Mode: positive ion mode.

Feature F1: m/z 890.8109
95.0850	23	C7H11+
97.1007	11	C7H13+
109.1006	17	C8H13+
121.1005	9	C9H13+
123.1161	10	C9H15+
135.1160	10	C10H15+
265.2509	17	C18H33O+
575.4983	7	C37H67O4+
577.5151	44	C37H69O4+
589.5153	10	C38H69O4+
591.5304	100	C38H71O4+
593.5464	13	C38H73O4+
603.5305	39	C39H71O4+
617.5463	56	C40H73O4+
Assignment: Lipid: TG 53:2 (C56H104O6, [M+NH4]+). Elutes at 4264 s.

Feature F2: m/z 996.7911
91.0538	66	C7H7+
93.0694	54	C7H9+
95.0850	68	C7H11+
105.0693	54	C8H9+
107.0851	44	C8H11+
109.1007	45	C8H13+
117.0692	50	C9H9+
119.0849	49	C9H11+
121.1005	50	C9H13+
131.0848	73	C10H11+
133.1004	54	C10H13+
145.1002	54	C11H13+
649.5150	45	C43H69O4+
651.5317	100	C43H71O4+
Assignment: Lipid: TG 62:12 (C65H102O6, [M+NH4]+). Elutes at 4133 s.

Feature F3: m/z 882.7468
91.0536	44	C7H7+
95.0850	99	C7H11+
109.1005	66	C8H13+
119.0848	48	C9H11+
121.1004	57	C9H13+
123.1160	37	C9H15+
131.0847	44	C10H11+
133.1002	39	C10H13+
135.1158	55	C10H15+
184.0719	66
201.1622	47	C15H21+
535.4688	63	C34H63O4+
549.4841	100	C35H65O4+
637.5150	44	C42H69O4+
Assignment: [M+NH4]+ of TG 53:6, C56H96O6 (rule-based lipid annotation). Elutes at 4120 s.

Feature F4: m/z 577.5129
93.0694	19	C7H9+
95.0851	100	C7H11+
97.1007	36	C7H13+
107.0850	15	C8H11+
109.1006	56	C8H13+
111.0800	5	C7H11O+
111.1163	12	C8H15+
121.1005	42	C9H13+
123.1163	21	C9H15+
135.1160	29	C10H15+
137.1317	8	C10H17+
149.1314	12	C11H17+
247.2404	5	C18H31+
265.2514	5	C18H33O+
Assignment: C37H69O4+; most likely C37H70O5 as [M+H-H2O]+. No structure assigned. Likely class: Glycerolipids. Estimated probability 0.95. Elutes at 4256 s.

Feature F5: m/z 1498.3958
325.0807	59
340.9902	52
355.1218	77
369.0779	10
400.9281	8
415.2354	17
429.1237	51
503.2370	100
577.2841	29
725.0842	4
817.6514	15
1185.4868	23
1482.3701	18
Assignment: No annotation. Elutes at 4233 s.

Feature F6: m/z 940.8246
91.0537	51	C7H7+
93.0693	39	C7H9+
95.0850	100	C7H11+
97.1006	41	C7H13+
105.0693	48	C8H9+
109.1005	65	C8H13+
117.0692	33	C9H9+
119.0849	43	C9H11+
121.1004	44	C9H13+
123.1160	35	C9H15+
131.0847	45	C10H11+
133.1003	40	C10H13+
135.1159	28	C10H15+
145.1002	30	C11H13+
Assignment: C60H110NO6+; most likely C60H106O6 as [M+NH4]+. No structure assigned. Likely class: Glycerolipids. Estimated probability 0.99. Elutes at 4260 s.

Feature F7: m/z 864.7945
95.0850	21	C7H11+
97.1006	10	C7H13+
109.1006	16	C8H13+
111.1163	5	C8H15+
123.1161	10	C9H15+
135.1162	5	C10H15+
137.1317	5	C10H17+
239.2353	10	C16H31O+
265.2509	11	C18H33O+
551.4988	16	C35H67O4+
563.4995	6	C36H67O4+
565.5154	62	C36H69O4+
577.5150	62	C37H69O4+
591.5303	100	C38H71O4+
Assignment: triacylglycerol; TG 51:1; C54H102O6; [M+NH4]+. Elutes at 4263 s.

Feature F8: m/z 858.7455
95.0850	42	C7H11+
109.1005	31	C8H13+
121.1004	16	C9H13+
123.1161	20	C9H15+
135.1159	11	C10H15+
137.1316	10	C10H17+
149.1315	10	C11H17+
184.0722	13
263.2349	21	C18H31O+
561.4837	100	C36H65O4+
573.4835	15	C37H65O4+
575.5005	15	C37H67O4+
585.4824	16	C38H65O4+
599.4988	39	C39H67O4+
Assignment: Lipid: TG 51:4 (C54H96O6, [M+NH4]+). Elutes at 4142 s.

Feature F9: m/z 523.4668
93.0692	2
95.0850	100	C7H11+
96.0885	2
97.1007	18	C7H13+
109.1006	55	C8H13+
111.1162	9	C8H15+
123.1161	25	C9H15+
137.1316	8	C10H17+
151.1466	2
165.1622	2
193.1939	2
211.2038	4
239.2342	2
523.4698	5	C33H63O4+ precursor
Assignment: Ion formula C33H63O4+; adduct and structure open. Likely class: Glycerolipids. Estimated probability 0.96. Elutes at 4152 s.

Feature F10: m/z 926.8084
91.0539	23	C7H7+
95.0851	59	C7H11+
105.0694	23	C8H9+
109.1007	41	C8H13+
119.0850	23	C9H11+
121.1005	36	C9H13+
133.1004	27	C10H13+
135.1160	26	C10H15+
203.1781	26	C15H23+
315.2664	33	C22H35O+
577.5153	100	C37H69O4+
603.5313	34	C39H71O4+
627.5303	82	C41H71O4+
653.5453	86	C43H73O4+
Assignment: [M+NH4]+ of TG 56:5, C59H104O6 (rule-based lipid annotation). Elutes at 4232 s.

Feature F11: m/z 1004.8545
91.0538	75	C7H7+
93.0694	70	C7H9+
95.0850	100	C7H11+
105.0693	52	C8H9+
107.0849	43	C8H11+
109.1005	54	C8H13+
117.0693	41	C9H9+
119.0849	53	C9H11+
121.1005	52	C9H13+
131.0847	56	C10H11+
133.1003	37	C10H13+
135.1159	32	C10H15+
145.1001	36	C11H13+
159.1159	27	C12H15+
Assignment: Tentative composition C65H114NO6+. Elutes at 4258 s.

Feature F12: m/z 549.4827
93.0693	14	C7H9+
95.0850	100	C7H11+
97.1007	35	C7H13+
107.0849	13	C8H11+
109.1006	62	C8H13+
111.1162	21	C8H15+
121.1004	40	C9H13+
123.1161	32	C9H15+
135.1159	35	C10H15+
137.1316	15	C10H17+
149.1314	19	C11H17+
211.2042	13	C14H27O+
265.2507	13	C18H33O+
549.4841	56	C35H65O4+ precursor
Assignment: Ion formula C35H65O4+; adduct and structure open. Likely class: Glycerolipids. Estimated probability 0.99. Elutes at 4147 s.

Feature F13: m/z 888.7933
95.0851	39	C7H11+
97.1007	17	C7H13+
109.1006	29	C8H13+
121.1005	15	C9H13+
123.1162	20	C9H15+
135.1159	18	C10H15+
263.2353	13	C18H31O+
265.2510	18	C18H33O+
575.5000	34	C37H67O4+
589.5152	100	C38H69O4+
591.5305	82	C38H71O4+
601.5154	53	C39H69O4+
603.5305	27	C39H71O4+
615.5313	45	C40H71O4+
Assignment: Lipid: TG 53:3 (C56H102O6, [M+NH4]+). Elutes at 4226 s.

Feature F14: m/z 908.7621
91.0537	28	C7H7+
93.0694	26	C7H9+
95.0850	62	C7H11+
109.1006	40	C8H13+
119.0849	29	C9H11+
121.1005	32	C9H13+
131.0848	33	C10H11+
133.1004	28	C10H13+
201.1623	34	C15H21+
313.2719	27	C19H37O3+
337.2716	26	C21H37O3+
575.4999	100	C37H67O4+
611.4991	46	C40H67O4+
635.4983	35	C42H67O4+
Assignment: Lipid: TG 55:7 (C58H98O6, [M+NH4]+). Elutes at 4132 s.

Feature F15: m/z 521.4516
93.0694	15	C7H9+
95.0851	100	C7H11+
97.1007	32	C7H13+
107.0850	13	C8H11+
109.1006	70	C8H13+
111.1163	12	C8H15+
121.1005	35	C9H13+
123.1162	22	C9H15+
135.1160	31	C10H15+
149.1315	13	C11H17+
165.1626	7	C12H21+
183.1730	13	C12H23O+
265.2508	8	C18H33O+
521.4530	16	C33H61O4+ precursor
Assignment: Ion formula C33H61O4+; adduct and structure open. Likely class: Glycerolipids. Estimated probability 1.00. Elutes at 4142 s.

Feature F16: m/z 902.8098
289.2384	2
341.2915	2
551.5709	5	C37H75O2+
575.5234	5
577.5085	14
579.5556	16
601.5263	100
602.1532	4
603.5205	76	C38H69NO4+•
604.2587	4
605.5546	63
629.5555	46
867.7704	13
885.7761	66
Assignment: Ion formula C57H108NO6+; adduct and structure open. Likely class: Glycerolipids. Estimated probability 1.00. Elutes at 4262 s.

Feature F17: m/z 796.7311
95.0850	74	C7H11+
97.1007	24	C7H13+
109.1006	52	C8H13+
111.1162	12	C8H15+
123.1161	27	C9H15+
137.1313	14	C10H17+
184.0719	8
211.2041	22	C14H27O+
239.2349	18	C16H31O+
313.2716	6	C19H37O3+
495.4370	20	C31H59O4+
523.4684	100	C33H63O4+
551.4991	47	C35H67O4+
579.5300	8	C37H71O4+
Assignment: [M+NH4]+ of TG 46:0, C49H94O6 (rule-based lipid annotation). Elutes at 4194 s.

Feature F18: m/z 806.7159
95.0850	100	C7H11+
97.1006	27	C7H13+
109.1005	66	C8H13+
121.1003	28	C9H13+
123.1161	32	C9H15+
135.1160	25	C10H15+
137.1315	15	C10H17+
149.1312	15	C11H17+
183.1729	16	C12H23O+
184.0720	67
507.4367	20	C32H59O4+
509.4535	25	C32H61O4+
521.4518	23	C33H61O4+
589.5148	25	C38H69O4+
Assignment: [M+NH4]+ of TG 47:2, C50H92O6 (rule-based lipid annotation). Elutes at 4117 s.

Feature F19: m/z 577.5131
93.0693	11	C7H9+
95.0851	85	C7H11+
97.1007	33	C7H13+
109.1006	63	C8H13+
111.1162	16	C8H15+
121.1005	31	C9H13+
123.1161	29	C9H15+
135.1160	28	C10H15+
137.1316	12	C10H17+
149.1316	14	C11H17+
239.2354	16	C16H31O+
247.2406	11	C18H31+
265.2512	22	C18H33O+
577.5143	100	C37H69O4+ precursor
Assignment: C37H69O4+; most likely C37H70O5 as [M+H-H2O]+. No structure assigned. Likely class: Glycerolipids. Estimated probability 0.95. Elutes at 4142 s.

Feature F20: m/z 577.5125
93.0694	13	C7H9+
95.0851	100	C7H11+
97.1007	41	C7H13+
107.0850	13	C8H11+
109.1006	65	C8H13+
111.1162	17	C8H15+
121.1005	37	C9H13+
123.1162	32	C9H15+
135.1160	37	C10H15+
137.1315	13	C10H17+
149.1315	17	C11H17+
239.2353	13	C16H31O+
265.2509	19	C18H33O+
577.5148	66	C37H69O4+ precursor
Assignment: C37H69O4+; most likely C37H70O5 as [M+H-H2O]+. No structure assigned. Likely class: Glycerolipids. Estimated probability 0.95. Elutes at 4201 s.

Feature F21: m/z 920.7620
313.2132	3
337.2308	4
573.5265	17
597.5228	5	C40H69O3+
599.4941	62
601.5337	22	C43H69O+
621.4854	7	C41H65O4+
623.5432	29
625.5159	13	C41H69O4+
647.5286	12
649.4908	7
675.5398	4
885.8525	7
903.7427	100	C59H99O6+ loss of NH3
Assignment: Ion formula C59H102NO6+; adduct and structure open. Likely class: Glycerolipids. Estimated probability 0.99. Elutes at 4116 s.

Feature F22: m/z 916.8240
95.0850	32	C7H11+
97.1006	16	C7H13+
109.1005	25	C8H13+
121.1004	15	C9H13+
123.1160	15	C9H15+
135.1160	15	C10H15+
265.2508	19	C18H33O+
591.5303	24	C38H71O4+
601.5148	23	C39H69O4+
603.5303	48	C39H71O4+
617.5464	100	C40H73O4+
619.5612	27	C40H75O4+
629.5454	17	C41H73O4+
643.5598	16	C42H75O4+
Assignment: Level 3: TG 55:3 | C58H106O6 | [M+NH4]+. Elutes at 4268 s.

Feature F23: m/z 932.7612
91.0538	56	C7H7+
93.0694	48	C7H9+
95.0851	83	C7H11+
105.0694	43	C8H9+
107.0850	41	C8H11+
109.1006	58	C8H13+
117.0693	38	C9H9+
119.0849	56	C9H11+
121.1004	54	C9H13+
131.0848	57	C10H11+
133.1004	54	C10H13+
135.1160	42	C10H15+
587.4995	100	C38H67O4+
611.4989	37	C40H67O4+
Assignment: Level 3: TG 57:9 | C60H98O6 | [M+NH4]+. Elutes at 4117 s.

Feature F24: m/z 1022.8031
91.0538	96	C7H7+
93.0694	74	C7H9+
95.0852	76	C7H11+
105.0693	75	C8H9+
107.0848	48	C8H11+
109.1006	40	C8H13+
117.0692	68	C9H9+
119.0849	84	C9H11+
121.1005	75	C9H13+
131.0848	100	C10H11+
133.1004	62	C10H13+
145.1002	74	C11H13+
159.1157	43	C12H15+
675.5300	59	C45H71O4+
Assignment: Tentative composition C67H108NO6+. Elutes at 4117 s.

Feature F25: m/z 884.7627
95.0851	68	C7H11+
109.1007	51	C8H13+
117.0690	26	C9H9+
119.0849	29	C9H11+
123.1160	28	C9H15+
131.0849	34	C10H11+
133.1001	29	C10H13+
201.1631	38	C15H21+
313.2724	53	C19H37O3+
537.4858	47	C34H65O4+
551.4996	74	C35H67O4+
563.5015	26	C36H67O4+
611.4987	75	C40H67O4+
884.7648	100	C56H102NO6+ precursor
Assignment: Ion formula C56H102NO6+; adduct and structure open. Likely class: Glycerolipids. Estimated probability 1.00. Elutes at 4171 s.

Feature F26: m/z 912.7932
91.0539	35	C7H7+
95.0851	79	C7H11+
105.0694	36	C8H9+
109.1007	56	C8H13+
119.0849	37	C9H11+
121.1005	38	C9H13+
131.0848	44	C10H11+
133.1004	37	C10H13+
201.1623	34	C15H21+
203.1780	40	C15H23+
565.5157	100	C36H69O4+
591.5305	77	C38H71O4+
625.5153	62	C41H69O4+
639.5303	88	C42H71O4+
Assignment: triacylglycerol; TG 55:5; C58H102O6; [M+NH4]+. Elutes at 4220 s.

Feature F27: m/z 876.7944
95.0851	24	C7H11+
97.1007	11	C7H13+
109.1006	18	C8H13+
121.1004	9	C9H13+
123.1162	12	C9H15+
135.1160	8	C10H15+
239.2352	11	C16H31O+
247.2406	6	C18H31+
265.2508	18	C18H33O+
551.4996	8	C35H67O4+
575.4998	46	C37H67O4+
577.5151	100	C37H69O4+
579.5308	40	C37H71O4+
603.5305	97	C39H71O4+
Assignment: [M+NH4]+ of TG 52:2, C55H102O6 (rule-based lipid annotation). Sum composition; the individual chains are not resolved. Elutes at 4254 s.

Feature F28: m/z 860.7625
95.0850	38	C7H11+
97.1007	13	C7H13+
109.1006	26	C8H13+
121.1004	16	C9H13+
123.1161	19	C9H15+
135.1158	15	C10H15+
251.2352	12	C17H31O+
263.2351	18	C18H31O+
313.2720	12	C19H37O3+
561.4835	39	C36H65O4+
563.4993	100	C36H67O4+
575.4998	64	C37H67O4+
587.4993	56	C38H67O4+
601.5153	31	C39H69O4+
Assignment: [M+NH4]+ of TG 51:3, C54H98O6 (rule-based lipid annotation). Elutes at 4183 s.

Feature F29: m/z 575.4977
93.0694	9	C7H9+
95.0850	63	C7H11+
97.1007	13	C7H13+
107.0849	9	C8H11+
109.1006	43	C8H13+
121.1005	14	C9H13+
123.1161	26	C9H15+
133.1004	8	C10H13+
135.1160	12	C10H15+
137.1316	14	C10H17+
149.1314	9	C11H17+
239.2351	14	C16H31O+
263.2350	24	C18H31O+
575.4998	100	C37H67O4+ precursor
Assignment: C37H67O4+; most likely C37H68O5 as [M+H-H2O]+. No structure assigned. Likely class: Glycerolipids. Estimated probability 0.95. Elutes at 4205 s.

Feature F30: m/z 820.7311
95.0851	44	C7H11+
97.1007	14	C7H13+
109.1006	36	C8H13+
123.1161	23	C9H15+
211.2040	15	C14H27O+
239.2352	12	C16H31O+
263.2351	15	C18H31O+
265.2510	15	C18H33O+
521.4528	85	C33H61O4+
523.4688	94	C33H63O4+
547.4683	100	C35H63O4+
549.4844	24	C35H65O4+
575.5000	99	C37H67O4+
603.5306	43	C39H71O4+
Assignment: triacylglycerol; TG 48:2; C51H94O6; [M+NH4]+. Elutes at 4148 s.

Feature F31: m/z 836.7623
95.0851	22	C7H11+
97.1007	12	C7H13+
109.1007	18	C8H13+
123.1160	10	C9H15+
184.0722	11
239.2355	11	C16H31O+
313.2715	9	C19H37O3+
523.4705	10	C33H63O4+
537.4841	52	C34H65O4+
549.4841	16	C35H65O4+
551.4996	32	C35H67O4+
563.4993	100	C36H67O4+
577.5151	38	C37H69O4+
591.5308	24	C38H71O4+
Assignment: Level 3: TG 49:1 | C52H98O6 | [M+NH4]+. Elutes at 4220 s.

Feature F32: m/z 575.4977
93.0694	18	C7H9+
95.0851	100	C7H11+
97.1007	22	C7H13+
107.0849	17	C8H11+
109.1006	65	C8H13+
121.1005	26	C9H13+
123.1161	37	C9H15+
133.1004	13	C10H13+
135.1160	17	C10H15+
137.1316	17	C10H17+
149.1316	12	C11H17+
161.1313	10	C12H17+
263.2351	22	C18H31O+
575.5000	58	C37H67O4+ precursor
Assignment: C37H67O4+; most likely C37H68O5 as [M+H-H2O]+. No structure assigned. Likely class: Glycerolipids. Estimated probability 0.95. Elutes at 4151 s.

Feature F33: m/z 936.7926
91.0538	48	C7H7+
93.0693	52	C7H9+
95.0851	100	C7H11+
105.0693	42	C8H9+
107.0850	36	C8H11+
109.1006	65	C8H13+
119.0849	51	C9H11+
121.1005	55	C9H13+
123.1161	36	C9H15+
131.0848	53	C10H11+
133.1004	37	C10H13+
135.1160	42	C10H15+
145.1002	42	C11H13+
603.5308	51	C39H71O4+
Assignment: Level 3: TG 57:7 | C60H102O6 | [M+NH4]+. Elutes at 4188 s.

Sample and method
Organism: Mus musculus
Strain: C57BL/6J
Material: lung
Method: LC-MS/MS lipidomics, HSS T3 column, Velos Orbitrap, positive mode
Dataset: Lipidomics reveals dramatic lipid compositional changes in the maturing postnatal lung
Tags: lipidomics, metabolomics, lung, development, proteomics
Accession: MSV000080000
